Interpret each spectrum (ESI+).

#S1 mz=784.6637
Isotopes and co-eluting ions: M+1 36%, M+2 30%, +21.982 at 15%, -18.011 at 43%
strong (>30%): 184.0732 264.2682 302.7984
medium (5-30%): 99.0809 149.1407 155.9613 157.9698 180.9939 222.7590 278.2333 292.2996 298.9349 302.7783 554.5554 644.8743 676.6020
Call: hexosylceramide; HexCer 18:1;O2/22:0; C46H89NO8; [M+H]+. Retention time: 951 s. Collision energy 30.
Annotated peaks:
  676.6020 C43H80O5+•
  292.2996 C20H38N+
  278.2333 C14H32NO4+
  264.2682 C18H34N+
  99.0809 C6H11O+

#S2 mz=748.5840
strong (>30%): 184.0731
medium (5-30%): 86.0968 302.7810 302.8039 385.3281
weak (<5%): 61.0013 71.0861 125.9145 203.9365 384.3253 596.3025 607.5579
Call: Lipid PC 33:0 (C41H82NO8P, [M+H]+); chains and positions are not fixed. Confidence 1.00. Retention time: 952 s. Collision energy 30.
Annotated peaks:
  184.0731 C5H15NO4P+
  86.0968 C5H12N+

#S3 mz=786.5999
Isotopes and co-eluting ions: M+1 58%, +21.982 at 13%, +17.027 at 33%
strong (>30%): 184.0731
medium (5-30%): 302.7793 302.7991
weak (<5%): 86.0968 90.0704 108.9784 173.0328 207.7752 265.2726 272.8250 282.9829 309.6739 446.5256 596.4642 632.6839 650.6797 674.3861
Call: PC 36:2, C44H84NO8P, [M+H]+; phosphatidylcholine by its class-specific fragments. Sum composition; the individual chains are not resolved. Retention time: 951 s. Collision energy 30.
Annotated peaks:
  184.0731 C5H15NO4P+
  86.0968 C5H12N+

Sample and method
Instrument: Thermo Q Exactive HF-X Orbitrap
Study design: Hep3B liver cells expressing wild type or I148M mutant PNPLA3 were grown with or without oleic acid to study effects on the cellular lipidome. The design crosses genotype with oleic acid supplementation, with three biological replicates and technical injections each.
Preparation in this study: Cells treated 24 h, MTBE/methanol lipid extraction with SPLASH LIPIDOMIX internal standard; reversed phase C30 LC, Q Exactive HF-X, polarity switching, MS 200-1400 m/z.
Method: data-dependent MS2, positive mode
Run type: pooled QC
Sample: material: Hep3B Cells; chromatography: Reversed phase; Thermo Accucore C30 (150 x 2.1mm,2.6um)
Dataset: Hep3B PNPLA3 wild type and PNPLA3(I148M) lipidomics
